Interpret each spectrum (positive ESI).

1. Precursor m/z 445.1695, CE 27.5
85.0289=0.033
91.0545=0.066 C7H7+
119.0493=0.189 C8H7O+
147.0439=1.000 C9H7O2+
163.0389=0.056 C9H7O3+
309.0968=0.034
Annotation: Likely formula C20H28O11 ([M+H]+, ion C20H29O11+). Class: Fatty Acyls. Confidence 1.00.
Possible structures for C20H28O11 [M+H]+ (probability): CC(O)(CO)C(O)COC1OC(COC(=O)C=Cc2ccc(O)cc2)C(O)C(O)C1O (in silico) 15% | other 85%

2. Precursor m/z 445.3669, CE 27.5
67.0549=0.046 C5H7+
81.0704=0.059 C6H9+
95.0859=0.049 C7H11+
109.1014=0.058 C8H13+
119.0856=0.041 C9H11+
137.0960=0.104 C9H13O+
165.0909=1.000 C10H13O2+
Annotation: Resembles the [M+H]+ spectrum of alpha-TOCHOPHERYL ACETATE (CC(=O)Oc1c(C)c(C)c2c(c1C)CCC(C)(CCCC(C)CCCC(C)CCCC(C)C)O2, m/z 473.3989); the precursor differs by -C2H4. Formula C29H48O3, [M+H]+. Most simply C2H4 fewer (chain two carbons shorter), position undetermined. The scaffold is a hypothesis.

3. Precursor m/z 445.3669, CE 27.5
55.0550=0.065 C4H7+
67.0549=0.077 C5H7+
69.0705=0.109 C5H9+
79.0549=0.074 C6H7+
81.0704=0.153 C6H9+
91.0545=0.073 C7H7+
93.0703=0.196 C7H9+
95.0859=0.252 C7H11+
97.1014=0.072 C7H13+
105.0701=0.116 C8H9+
107.0858=0.331 C8H11+
109.1014=0.157 C8H13+
119.0855=0.178 C9H11+
121.1012=0.229 C9H13+
133.1012=0.151 C10H13+
135.1168=0.202 C10H15+
145.1010=0.132 C11H13+
147.1166=0.119 C11H15+
149.1323=0.063 C11H17+
159.1167=0.167 C12H15+
161.1323=0.094 C12H17+
163.1479=0.251 C12H19+
173.1324=0.067 C13H17+
175.1482=0.065 C13H19+
181.1584=0.202
187.1481=0.115 C14H19+
201.1634=0.318 C15H21+
203.1791=0.277 C15H23+
219.1740=0.329 C15H23O+
227.1796=0.067
237.1846=0.207 C15H25O2+
391.3354=0.113
409.3459=1.000 C29H45O+ (2 H2O lost)
410.3496=0.063
427.3564=0.256 C29H47O2+ (H2O lost)
445.3666=0.252 C29H49O3+ (precursor)
Annotation: Level 3: related to the [M+H]+ ion of Allobetulin, CC1(C)CCC23CCC4(C)C(CCC5C6(C)CCC(O)C(C)(C)C6CCC54C)C2C1OC3, with +O -CH2 (+1.9793 Da). So [M+H]+ of C29H48O3. Treat the relationship as a lead only.

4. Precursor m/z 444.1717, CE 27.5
53.0394=0.048 C4H5+
55.0186=0.047 C3H3O+
57.0343=0.054 C3H5O+
61.0292=0.044 C2H5O2+
69.0342=0.133 C4H5O+
71.0498=0.040 C4H7O+
73.0291=0.047 C3H5O2+
81.0340=0.204 C5H5O+
81.0451=0.043
85.0289=0.286 C4H5O2+
85.0654=0.037
91.0577=0.039
97.0288=0.528 C5H5O2+
99.0444=0.217 C5H7O2+
103.0757=0.151 C5H11O2+
109.0286=1.000 C6H5O2+
121.0649=0.049 C8H9O+
122.0714=0.195
123.0803=0.155 C8H11O+
124.0831=0.061
127.0389=0.357 C6H7O3+
136.0616=0.170
139.0386=0.046 C7H7O3+
145.0493=0.289 C6H9O4+
150.0770=0.053 C5H12NO4+
187.0600=0.093 C8H11O5+
205.0704=0.648 C8H13O6+
247.0813=0.053 C10H15O7+
281.1068=0.055
282.1099=0.126 C14H18O6+•
Annotation: Likely formula C16H26O13 ([M+NH4]+, ion C16H30NO13+). Confidence 0.93.
Possible structures for C16H26O13 [M+NH4]+ (probability): CC(=O)OCC1OC(OC2OC(COC(C)=O)C(O)C(O)C2O)C(O)C(O)C1O 9% | CC(=O)OCC1OC(OC2C(COC(C)=O)OC(O)C(O)C2O)C(O)C(O)C1O 5% | 6',6''-diacetyl-beta-sophorose, CC(=O)OCC1OC(OC2C(O)OC(COC(C)=O)C(O)C2O)C(O)C(O)C1O 4% | other 82%

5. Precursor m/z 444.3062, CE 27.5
55.0550=0.039
69.0705=0.104 C5H9+
70.0659=0.036
81.0704=0.033
86.0969=1.000 C5H12N+
88.0761=0.057 C4H10NO+
186.1486=0.742 C10H20NO2+
214.1434=0.284 C11H20NO3+
314.1955=0.164 C16H28NO5+
338.3414=0.091
382.3672=0.037
399.2849=0.324 C21H39N2O5+ (CH3NO lost)
427.2788=0.046
Annotation: Likely formula C22H38N2O6 ([M+NH4]+, ion C22H42N3O6+). Class: Peptidomimetics. Confidence 0.97.
Possible structures for C22H38N2O6 [M+NH4]+ (probability): Angolide, CCC(C)C1N=C(O)C(C(C)C)OC(=O)C(C(C)CC)N=C(O)C(C(C)C)OC1=O 34% | CC(C)C1OC(=O)C(C(C)C)N(C)C(=O)C(C(C)C)OC(=O)C(C(C)C)N(C)C1=O 12% | other 54%

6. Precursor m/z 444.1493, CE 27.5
56.0503=0.069 C3H6N+
69.0342=0.053 C4H5O+
74.0607=1.000 C3H8NO+
81.0340=0.040 C5H5O+
84.0449=0.037
85.0289=0.124 C4H5O2+
97.0287=0.070 C5H5O2+
98.0604=0.091 C5H8NO+
102.0551=0.061 C4H8NO2+
109.0285=0.069 C6H5O2+
116.0707=0.555 C5H10NO2+
120.0656=0.158 C4H10NO3+
121.0281=0.036
127.0390=0.050 C6H7O3+
144.0653=0.622 C6H10NO3+
145.0494=0.063 C6H9O4+
147.0440=0.038
147.0918=0.031
162.0762=0.077 C6H12NO4+
163.0386=0.032
270.0966=0.154 C12H16NO6+
282.1559=0.033
288.1077=0.081 C12H18NO7+
306.1166=0.039
Annotation: Composition C19H26NO11+; not identified further. Confidence 0.99.

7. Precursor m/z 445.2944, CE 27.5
55.0550=0.273
67.0550=0.244 C5H7+
79.0548=0.251 C6H7+
81.0704=0.573 C6H9+
91.0543=0.278 C7H7+
93.0703=0.646 C7H9+
95.0860=0.600 C7H11+
105.0702=0.893 C8H9+
107.0858=0.642 C8H11+
109.1015=0.334 C8H13+
119.0856=0.664 C9H11+
121.1013=0.593 C9H13+
131.0854=0.678 C10H11+
133.1011=0.751 C10H13+
135.1167=0.641 C10H15+
143.0854=0.409 C11H11+
145.1010=0.820 C11H13+
147.1167=0.712 C11H15+
157.1011=0.475 C12H13+
159.1166=0.805 C12H15+
161.1323=0.480 C12H17+
171.1167=0.424 C13H15+
173.1324=0.326 C13H17+
177.1274=0.347 C12H17O+
185.1325=0.371 C14H17+
187.1481=0.372 C14H19+
195.1374=0.302
199.1480=0.373 C15H19+
207.1373=0.354 C13H19O2+
363.2677=0.299
381.2784=1.000
391.2638=0.260 C27H35O2+ (3 H2O lost)
399.2892=0.393
409.2729=0.467 C27H37O3+ (2 H2O lost)
427.2847=0.584 C27H39O4+ (H2O lost)
445.2970=0.557 C27H41O5+ (precursor)
Annotation: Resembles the [M+H]+ spectrum of 9-acetyl-17-hydroxy-10,14-dimethyl-20-oxahexacyclo[11.9.0.0<2,10>.0<4,9>.0<14, 19>.0<19,21>]docosane (CC(=O)C12CCCCC1CC1C3CC4OC45CC(O)CCC5(C)C3CCC12C, m/z 387.2894); the precursor differs by +C2H2O2. So [M+H]+ of C27H40O5. Treat the relationship as a lead only. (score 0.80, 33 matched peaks).

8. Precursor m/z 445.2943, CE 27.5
55.0550=0.214
79.0548=0.224 C6H7+
81.0705=0.550 C6H9+
91.0545=0.279 C7H7+
93.0703=0.575 C7H9+
95.0859=0.601 C7H11+
105.0701=1.000 C8H9+
107.0858=0.779 C8H11+
119.0856=0.709 C9H11+
121.1012=0.544 C9H13+
131.0855=0.689 C10H11+
133.1011=0.860 C10H13+
135.1167=0.688 C10H15+
143.0854=0.414 C11H11+
145.1010=0.827 C11H13+
147.1167=0.741 C11H15+
157.1012=0.393 C12H13+
159.1167=0.732 C12H15+
161.1323=0.566 C12H17+
171.1167=0.410 C13H15+
173.1325=0.465 C13H17+
175.1481=0.205 C13H19+
177.1270=0.356 C12H17O+
185.1324=0.379 C14H17+
187.1478=0.408 C14H19+
195.1376=0.454
199.1477=0.356 C15H19+
207.1376=0.396 C13H19O2+
221.1533=0.224
363.2676=0.275
381.2779=0.980
391.2625=0.311 C27H35O2+ (3 H2O lost)
399.2883=0.462
409.2736=0.452 C27H37O3+ (2 H2O lost)
427.2838=0.677 C27H39O4+ (H2O lost)
445.2949=0.569 C27H41O5+ (precursor)
Annotation: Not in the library, but it fragments like 9-acetyl-17-hydroxy-10,14-dimethyl-20-oxahexacyclo[11.9.0.0<2,10>.0<4,9>.0<14, 19>.0<19,21>]docosane (CC(=O)C12CCCCC1CC1C3CC4OC45CC(O)CCC5(C)C3CCC12C) offset by +58.0055 = +C2H2O2. So [M+H]+ of C27H40O5. The scaffold is a hypothesis. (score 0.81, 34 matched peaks).
